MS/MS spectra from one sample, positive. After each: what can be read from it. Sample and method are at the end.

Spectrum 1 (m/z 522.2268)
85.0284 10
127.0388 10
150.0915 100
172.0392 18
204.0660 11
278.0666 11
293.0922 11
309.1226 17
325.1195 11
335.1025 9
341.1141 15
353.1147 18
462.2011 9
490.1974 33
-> C28H32N3O7+; most likely C28H31N3O7 as [M+H]+. No structure assigned. (p = 0.96). RT 206 s.
Peak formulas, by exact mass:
- 490.1974 C27H28N3O6+
- 462.2011 C26H28N3O5+
- 353.1147 C19H17N2O5+
- 341.1141 C18H17N2O5+
- 335.1025 C19H15N2O4+
- 325.1195 C18H17N2O4+
- 309.1226 C18H17N2O3+
- 293.0922 C17H13N2O3+
- 278.0666 C13H12NO6+
- 204.0660 C11H10NO3+
- 172.0392 C10H6NO2+
- 150.0915 C9H12NO+
- 127.0388 C6H7O3+
- 85.0284 C4H5O2+

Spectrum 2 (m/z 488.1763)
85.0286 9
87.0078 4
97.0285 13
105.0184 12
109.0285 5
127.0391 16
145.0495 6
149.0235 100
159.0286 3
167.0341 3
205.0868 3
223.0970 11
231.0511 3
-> C21H30NO12+; most likely C21H26O12 as [M+NH4]+. No structure assigned. Likely class: Carboxylic acids and derivatives. (p = 0.98). RT 206 s.
Peak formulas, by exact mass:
- 223.0970 C12H15O4+
- 149.0235 C8H5O3+
- 145.0495 C6H9O4+
- 127.0391 C6H7O3+
- 109.0285 C6H5O2+
- 105.0184 C3H5O4+
- 97.0285 C5H5O2+
- 87.0078 C3H3O3+
- 85.0286 C4H5O2+
Candidates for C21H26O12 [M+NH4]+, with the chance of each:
- 17% CCCCOC(=O)c1ccccc1C(=O)OC1OC(COC(=O)CC(=O)O)C(O)C(O)C1O (in silico)
- 83% something else

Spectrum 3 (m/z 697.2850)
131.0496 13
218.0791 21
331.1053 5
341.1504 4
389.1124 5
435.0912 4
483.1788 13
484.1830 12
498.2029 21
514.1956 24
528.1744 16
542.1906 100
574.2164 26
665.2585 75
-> C36H42N4NaO9+; most likely C36H42N4O9 as [M+Na]+. No structure assigned. Likely class: Tetrapyrroles and derivatives. (p = 0.94). RT 216 s.
Peak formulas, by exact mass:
- 665.2585 C35H38N4NaO8+
- 574.2164 C29H33N3NaO8+
- 528.1744 C27H27N3NaO7+
- 514.1956 C27H29N3NaO6+
- 435.0912 C19H16N4NaO7+
- 218.0791 C10H13NNaO3+
- 131.0496 C9H7O+

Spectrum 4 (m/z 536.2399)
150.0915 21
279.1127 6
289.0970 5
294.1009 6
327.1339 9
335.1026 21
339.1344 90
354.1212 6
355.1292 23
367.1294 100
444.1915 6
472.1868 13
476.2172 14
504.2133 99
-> C29H34N3O7+; most likely C29H33N3O7 as [M+H]+. No structure assigned. Likely class: Tetrapyrroles and derivatives. (p = 0.96). RT 216 s.
Peak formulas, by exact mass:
- 504.2133 C28H30N3O6+
- 476.2172 C27H30N3O5+
- 472.1868 C27H26N3O5+
- 444.1915 C26H26N3O4+
- 367.1294 C20H19N2O5+
- 355.1292 C19H19N2O5+
- 339.1344 C19H19N2O4+
- 335.1026 C19H15N2O4+
- 327.1339 C18H19N2O4+
- 289.0970 C18H13N2O2+
- 279.1127 C17H15N2O2+
- 150.0915 C9H12NO+

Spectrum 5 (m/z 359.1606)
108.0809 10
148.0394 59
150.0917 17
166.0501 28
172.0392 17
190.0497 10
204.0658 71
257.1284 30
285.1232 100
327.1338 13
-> C19H23N2O5+; most likely C19H22N2O5 as [M+H]+. No structure assigned. (p = 0.93). RT 217 s.
Peak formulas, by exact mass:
- 327.1338 C18H19N2O4+
- 285.1232 C16H17N2O3+
- 257.1284 C15H17N2O2+
- 204.0658 C11H10NO3+
- 190.0497 C10H8NO3+
- 172.0392 C10H6NO2+
- 166.0501 C8H8NO3+
- 150.0917 C9H12NO+
- 148.0394 C8H6NO2+
- 108.0809 C7H10N+

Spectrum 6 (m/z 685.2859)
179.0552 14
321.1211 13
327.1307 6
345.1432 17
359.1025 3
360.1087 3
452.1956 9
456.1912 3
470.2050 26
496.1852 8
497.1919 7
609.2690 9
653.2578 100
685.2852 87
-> C35H42N4NaO9+; most likely C35H42N4O9 as [M+Na]+. No structure assigned. Likely class: Tetrapyrroles and derivatives. (p = 0.99). RT 218 s.
Peak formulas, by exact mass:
- 685.2852 C35H42N4NaO9+ (precursor)
- 653.2578 C34H38N4NaO8+
- 496.1852 C27H27N3NaO5+
- 470.2050 C26H29N3NaO4+
- 345.1432 C16H22N2NaO5+
- 321.1211 C17H18N2NaO3+
- 179.0552 C6H11O6+
Candidates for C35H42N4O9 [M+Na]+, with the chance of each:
- 9% CCc1c(Cc2[nH]c3c(c2C)C(=O)C(C(=O)OC)C3c2[nH]c(CC3NC(=O)C(C(O)CO)=C3C)c(C)c2CCC(=O)O)[nH]c(C=O)c1C (in silico)
- 7% COC(=O)C1C(=O)c2c([nH]c(Cc3[nH]c(C=O)c(C)c3CCO)c2C)C1c1[nH]c(CC2NC(=O)C(CCO)=C2C)c(C)c1CCC(=O)O (in silico)
- 84% something else

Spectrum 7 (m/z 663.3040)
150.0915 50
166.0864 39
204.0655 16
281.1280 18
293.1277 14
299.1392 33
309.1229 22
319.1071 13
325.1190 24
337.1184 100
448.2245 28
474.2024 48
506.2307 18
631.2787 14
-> C35H43N4O9+; most likely C35H42N4O9 as [M+H]+. No structure assigned. Likely class: Tetrapyrroles and derivatives. (p = 0.97). RT 218 s.
Peak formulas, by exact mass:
- 631.2787 C34H39N4O8+
- 474.2024 C27H28N3O5+
- 448.2245 C26H30N3O4+
- 337.1184 C19H17N2O4+
- 325.1190 C18H17N2O4+
- 319.1071 C19H15N2O3+
- 309.1229 C18H17N2O3+
- 299.1392 C17H19N2O3+
- 293.1277 C18H17N2O2+
- 281.1280 C17H17N2O2+
- 204.0655 C11H10NO3+
- 166.0864 C9H12NO2+
- 150.0915 C9H12NO+
Candidates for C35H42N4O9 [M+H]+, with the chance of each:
- 6% CCc1c(Cc2[nH]c3c(c2C)C(=O)C(C(=O)OC)C3c2[nH]c(CC3NC(=O)C(C(O)CO)=C3C)c(C)c2CCC(=O)O)[nH]c(C=O)c1C (in silico)
- 5% COC(=O)C1C(=O)c2c([nH]c(Cc3[nH]c(C=O)c(C)c3CCO)c2C)C1c1[nH]c(CC2NC(=O)C(CCO)=C2C)c(C)c1CCC(=O)O (in silico)
- 3% CC(=O)CCc1c(C2c3[nH]c(Cc4[nH]c(C=O)c(C)c4CCO)c(C)c3C(=O)C2C(=O)O)[nH]c(CC2NC(=O)C(C(O)CO)=C2C)c1C
- 86% something else

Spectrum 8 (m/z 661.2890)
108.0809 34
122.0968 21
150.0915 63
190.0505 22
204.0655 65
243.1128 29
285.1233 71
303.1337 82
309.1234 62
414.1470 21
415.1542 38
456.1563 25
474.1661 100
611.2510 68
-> C35H41N4O9+; most likely C35H40N4O9 as [M+H]+. No structure assigned. Likely class: Tetrapyrroles and derivatives. (p = 0.99). RT 220 s.
Peak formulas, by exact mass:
- 611.2510 C34H35N4O7+
- 474.1661 C26H24N3O6+
- 456.1563 C26H22N3O5+
- 415.1542 C26H23O5+
- 309.1234 C18H17N2O3+
- 303.1337 C16H19N2O4+
- 285.1233 C16H17N2O3+
- 243.1128 C14H15N2O2+
- 204.0655 C11H10NO3+
- 190.0505 C10H8NO3+
- 150.0915 C9H12NO+
- 122.0968 C8H12N+
- 108.0809 C7H10N+
Candidates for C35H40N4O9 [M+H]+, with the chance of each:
- 20% CCc1c(Cc2[nH]c3c(c2C)C(=O)C(C(=O)OC)C3c2[nH]c(C=C3NC(=O)C(C(O)CO)=C3C)c(C)c2CCC(=O)O)[nH]c(C=O)c1C (in silico)
- 80% something else

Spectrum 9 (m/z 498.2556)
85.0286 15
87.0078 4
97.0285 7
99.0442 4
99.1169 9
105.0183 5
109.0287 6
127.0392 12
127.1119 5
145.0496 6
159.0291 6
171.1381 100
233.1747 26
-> C21H40NO12+; most likely C21H36O12 as [M+NH4]+. No structure assigned. (p = 0.98). RT 221 s.
Peak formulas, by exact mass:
- 233.1747 C12H25O4+
- 171.1381 C10H19O2+
- 159.0291 C6H7O5+
- 145.0496 C6H9O4+
- 127.1119 C8H15O+
- 127.0392 C6H7O3+
- 109.0287 C6H5O2+
- 105.0183 C3H5O4+
- 99.1169 C7H15+
- 97.0285 C5H5O2+
- 87.0078 C3H3O3+
- 85.0286 C4H5O2+

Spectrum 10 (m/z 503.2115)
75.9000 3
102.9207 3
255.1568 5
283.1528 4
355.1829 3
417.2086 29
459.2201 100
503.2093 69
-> C21H36NaO12+; most likely C21H36O12 as [M+Na]+. No structure assigned. (p = 0.96). RT 222 s.
Peak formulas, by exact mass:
- 503.2093 C21H36NaO12+ (precursor)
- 459.2201 C20H36NaO10+
- 417.2086 C18H34NaO9+
- 283.1528 C13H24NaO5+
- 255.1568 C12H24NaO4+

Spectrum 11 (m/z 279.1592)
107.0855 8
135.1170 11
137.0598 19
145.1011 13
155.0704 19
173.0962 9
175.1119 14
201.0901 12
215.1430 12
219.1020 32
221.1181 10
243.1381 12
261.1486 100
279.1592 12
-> C16H23O4+; most likely C16H22O4 as [M+H]+. No structure assigned. (p = 0.98). RT 224 s.
Peak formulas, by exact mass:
- 279.1592 C16H23O4+ (precursor)
- 261.1486 C16H21O3+
- 243.1381 C16H19O2+
- 221.1181 C13H17O3+
- 219.1020 C13H15O3+
- 215.1430 C15H19O+
- 175.1119 C12H15O+
- 173.0962 C12H13O+
- 155.0704 C8H11O3+
- 145.1011 C11H13+
- 137.0598 C8H9O2+
- 135.1170 C10H15+
- 107.0855 C8H11+

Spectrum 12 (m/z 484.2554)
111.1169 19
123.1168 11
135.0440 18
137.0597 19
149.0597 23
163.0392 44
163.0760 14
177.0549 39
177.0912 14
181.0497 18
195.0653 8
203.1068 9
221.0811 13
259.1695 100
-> C24H38NO9+; most likely C24H34O9 as [M+NH4]+. No structure assigned. (p = 0.98). RT 227 s.
Peak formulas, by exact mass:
- 259.1695 C17H23O2+
- 221.0811 C12H13O4+
- 203.1068 C13H15O2+
- 195.0653 C10H11O4+
- 181.0497 C9H9O4+
- 177.0912 C11H13O2+
- 177.0549 C10H9O3+
- 163.0760 C10H11O2+
- 163.0392 C9H7O3+
- 149.0597 C9H9O2+
- 137.0597 C8H9O2+
- 135.0440 C8H7O2+
- 123.1168 C9H15+
- 111.1169 C8H15+

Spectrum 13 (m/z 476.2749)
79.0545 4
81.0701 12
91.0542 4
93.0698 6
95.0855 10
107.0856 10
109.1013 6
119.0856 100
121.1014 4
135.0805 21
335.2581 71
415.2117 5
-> Ion formula C23H43NO7P+; adduct and structure open. Likely class: Glycerophospholipids. (p = 1.00). RT 289 s.
Peak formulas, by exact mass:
- 335.2581 C21H35O3+
- 135.0805 C9H11O+
- 121.1014 C9H13+
- 119.0856 C9H11+
- 109.1013 C8H13+
- 107.0856 C8H11+
- 95.0855 C7H11+
- 93.0698 C7H9+
- 91.0542 C7H7+
- 81.0701 C6H9+

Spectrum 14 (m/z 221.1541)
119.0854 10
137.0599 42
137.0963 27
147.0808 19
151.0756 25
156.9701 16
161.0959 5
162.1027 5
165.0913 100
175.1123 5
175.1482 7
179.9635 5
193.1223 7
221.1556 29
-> Ion formula C14H21O2+; adduct and structure open. (p = 1.00). RT 308 s.
Peak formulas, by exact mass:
- 221.1556 C14H21O2+ (precursor)
- 193.1223 C12H17O2+
- 175.1482 C13H19+
- 175.1123 C12H15O+
- 165.0913 C10H13O2+
- 161.0959 C11H13O+
- 151.0756 C9H11O2+
- 147.0808 C10H11O+
- 137.0963 C9H13O+
- 137.0599 C8H9O2+
- 119.0854 C9H11+

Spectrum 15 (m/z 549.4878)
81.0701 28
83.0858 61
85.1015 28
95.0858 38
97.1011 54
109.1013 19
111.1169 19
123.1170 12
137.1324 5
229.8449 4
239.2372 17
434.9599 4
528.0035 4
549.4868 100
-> Ion formula C35H65O4+; adduct and structure open. (p = 0.99). RT 309 s.
Peak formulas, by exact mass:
- 549.4868 C35H65O4+ (precursor)
- 239.2372 C16H31O+
- 137.1324 C10H17+
- 123.1170 C9H15+
- 111.1169 C8H15+
- 109.1013 C8H13+
- 97.1011 C7H13+
- 95.0858 C7H11+
- 85.1015 C6H13+
- 83.0858 C6H11+
- 81.0701 C6H9+

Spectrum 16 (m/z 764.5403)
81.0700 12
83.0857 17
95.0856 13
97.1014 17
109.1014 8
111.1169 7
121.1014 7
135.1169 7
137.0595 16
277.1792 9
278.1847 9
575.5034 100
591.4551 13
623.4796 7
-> C40H79NO10P+; most likely C40H75O10P as [M+NH4]+. No structure assigned. Likely class: Glycerophospholipids. (p = 0.94). RT 311 s.
Peak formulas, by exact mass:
- 623.4796 C37H68O5P+
- 575.5034 C37H67O4+
- 277.1792 C17H25O3+
- 137.0595 C8H9O2+
- 135.1169 C10H15+
- 121.1014 C9H13+
- 111.1169 C8H15+
- 109.1014 C8H13+
- 97.1014 C7H13+
- 95.0856 C7H11+
- 83.0857 C6H11+
- 81.0700 C6H9+

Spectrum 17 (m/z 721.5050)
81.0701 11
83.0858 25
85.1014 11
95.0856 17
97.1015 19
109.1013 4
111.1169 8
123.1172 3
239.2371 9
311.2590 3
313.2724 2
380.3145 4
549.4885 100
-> C38H74O10P+; most likely C38H73O10P as [M+H]+. No structure assigned. Likely class: Glycerophospholipids. (p = 0.94). RT 318 s.
Peak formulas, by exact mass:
- 549.4885 C35H65O4+
- 239.2371 C16H31O+
- 111.1169 C8H15+
- 109.1013 C8H13+
- 97.1015 C7H13+
- 95.0856 C7H11+
- 85.1014 C6H13+
- 83.0858 C6H11+
- 81.0701 C6H9+

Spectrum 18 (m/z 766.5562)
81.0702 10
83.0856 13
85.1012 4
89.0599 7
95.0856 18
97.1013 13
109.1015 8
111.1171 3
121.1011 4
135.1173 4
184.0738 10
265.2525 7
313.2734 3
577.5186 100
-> C40H81NO10P+; most likely C40H77O10P as [M+NH4]+. No structure assigned. Likely class: Glycerophospholipids. (p = 0.96). RT 319 s.
Peak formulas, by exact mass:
- 577.5186 C37H69O4+
- 265.2525 C18H33O+
- 184.0738 C5H15NO4P+
- 109.1015 C8H13+
- 97.1013 C7H13+
- 95.0856 C7H11+
- 83.0856 C6H11+
- 81.0702 C6H9+

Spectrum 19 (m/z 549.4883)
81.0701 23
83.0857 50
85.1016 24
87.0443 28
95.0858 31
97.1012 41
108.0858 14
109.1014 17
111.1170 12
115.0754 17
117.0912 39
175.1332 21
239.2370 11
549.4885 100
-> Ion formula probably C35H65O4+. Likely class: Glycerolipids. (p = 0.73). RT 331 s.
Peak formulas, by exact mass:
- 549.4885 C35H65O4+ (precursor)
- 239.2370 C16H31O+
- 175.1332 C9H19O3+
- 117.0912 C6H13O2+
- 115.0754 C6H11O2+
- 111.1170 C8H15+
- 109.1014 C8H13+
- 97.1012 C7H13+
- 95.0858 C7H11+
- 87.0443 C4H7O2+
- 85.1016 C6H13+
- 83.0857 C6H11+
- 81.0701 C6H9+

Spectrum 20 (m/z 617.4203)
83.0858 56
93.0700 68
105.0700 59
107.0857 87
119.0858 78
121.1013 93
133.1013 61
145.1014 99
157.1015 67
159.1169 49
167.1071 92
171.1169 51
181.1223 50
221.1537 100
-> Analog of Antheraxanthin (CC(C=CC=C(C)C=CC1=C(C)CC(O)CC1(C)C)=CC=CC=C(C)C=CC=C(C)C=CC12OC1(C)CC(O)CC2(C)C); mass difference +31.9898, +O2. 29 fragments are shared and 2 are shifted. Likely C40H56O5, observed as [M+H]+. The formula is firmer than the structure. RT 334 s.
Peak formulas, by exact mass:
- 221.1537 C14H21O2+
- 171.1169 C13H15+
- 167.1071 C10H15O2+
- 159.1169 C12H15+
- 157.1015 C12H13+
- 145.1014 C11H13+
- 133.1013 C10H13+
- 121.1013 C9H13+
- 119.0858 C9H11+
- 107.0857 C8H11+
- 105.0700 C8H9+
- 93.0700 C7H9+

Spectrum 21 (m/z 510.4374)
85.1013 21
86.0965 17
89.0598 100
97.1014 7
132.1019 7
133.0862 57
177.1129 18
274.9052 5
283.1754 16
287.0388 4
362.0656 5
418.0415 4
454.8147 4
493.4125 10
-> C27H60NO7+; most likely C27H56O7 as [M+NH4]+. No structure assigned. Likely class: Organooxygen compounds. (p = 0.95). RT 349 s.
Peak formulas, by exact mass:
- 493.4125 C27H57O7+
- 283.1754 C12H27O7+
- 97.1014 C7H13+
- 85.1013 C6H13+
Candidates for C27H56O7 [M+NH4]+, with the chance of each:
- 50% CCCCCCCCCCCCCCCOCCOCCOCCOCCOCCOCCO
- 50% something else

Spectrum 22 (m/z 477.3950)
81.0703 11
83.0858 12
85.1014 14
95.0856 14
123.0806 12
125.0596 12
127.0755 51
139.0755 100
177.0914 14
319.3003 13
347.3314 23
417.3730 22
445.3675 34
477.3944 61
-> Ion formula C30H53O4+; adduct and structure open. (p = 0.99). RT 358 s.
Peak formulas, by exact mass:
- 477.3944 C30H53O4+ (precursor)
- 445.3675 C29H49O3+
- 417.3730 C28H49O2+
- 347.3314 C24H43O+
- 319.3003 C22H39O+
- 177.0914 C11H13O2+
- 139.0755 C8H11O2+
- 127.0755 C7H11O2+
- 125.0596 C7H9O2+
- 123.0806 C8H11O+
- 95.0856 C7H11+
- 85.1014 C6H13+
- 83.0858 C6H11+
- 81.0703 C6H9+

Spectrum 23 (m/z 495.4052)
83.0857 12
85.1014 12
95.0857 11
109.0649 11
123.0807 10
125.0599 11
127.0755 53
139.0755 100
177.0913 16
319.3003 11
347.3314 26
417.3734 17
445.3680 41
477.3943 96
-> Ion formula C30H55O5+; adduct and structure open. (p = 0.99). RT 359 s.
Peak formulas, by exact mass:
- 477.3943 C30H53O4+
- 445.3680 C29H49O3+
- 417.3734 C28H49O2+
- 347.3314 C24H43O+
- 319.3003 C22H39O+
- 177.0913 C11H13O2+
- 139.0755 C8H11O2+
- 127.0755 C7H11O2+
- 125.0599 C7H9O2+
- 123.0807 C8H11O+
- 109.0649 C7H9O+
- 95.0857 C7H11+
- 85.1014 C6H13+
- 83.0857 C6H11+

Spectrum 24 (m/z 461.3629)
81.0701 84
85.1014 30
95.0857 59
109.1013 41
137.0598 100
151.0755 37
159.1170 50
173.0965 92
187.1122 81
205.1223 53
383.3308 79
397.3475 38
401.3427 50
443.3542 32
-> Ion formula C29H49O4+; adduct and structure open. (p = 0.97). RT 365 s.
Peak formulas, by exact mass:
- 443.3542 C29H47O3+
- 401.3427 C27H45O2+
- 397.3475 C28H45O+
- 383.3308 C27H43O+
- 205.1223 C13H17O2+
- 187.1122 C13H15O+
- 173.0965 C12H13O+
- 159.1170 C12H15+
- 151.0755 C9H11O2+
- 137.0598 C8H9O2+
- 109.1013 C8H13+
- 95.0857 C7H11+
- 85.1014 C6H13+
- 81.0701 C6H9+

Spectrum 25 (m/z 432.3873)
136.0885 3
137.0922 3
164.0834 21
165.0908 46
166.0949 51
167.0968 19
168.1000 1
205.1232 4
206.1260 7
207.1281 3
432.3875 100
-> Not annotated. RT 418 s.

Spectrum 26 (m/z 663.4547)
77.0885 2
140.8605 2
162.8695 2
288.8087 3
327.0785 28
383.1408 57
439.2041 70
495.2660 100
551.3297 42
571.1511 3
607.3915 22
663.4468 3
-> Unassigned. RT 452 s.

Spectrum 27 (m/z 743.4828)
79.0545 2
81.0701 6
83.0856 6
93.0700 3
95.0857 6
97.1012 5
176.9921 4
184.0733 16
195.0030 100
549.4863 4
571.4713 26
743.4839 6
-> C38H73NaO10P+; most likely C38H73O10P as [M+Na]+. No structure assigned. Likely class: Glycerophospholipids. (p = 0.96). RT 463 s.
Peak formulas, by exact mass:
- 743.4839 C38H73NaO10P+ (precursor)
- 195.0030 C3H9NaO6P+
- 184.0733 C9H12O4+•
- 97.1012 C7H13+
- 95.0857 C7H11+
- 83.0856 C6H11+
- 81.0701 C6H9+

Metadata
Organism or sample type: Cucumis melo
MS platform: Q Exactive
Sample: treatment: Pseudomonas 1606 and 3610 together; material: leaf 4
Data set: bacterized plants
Repository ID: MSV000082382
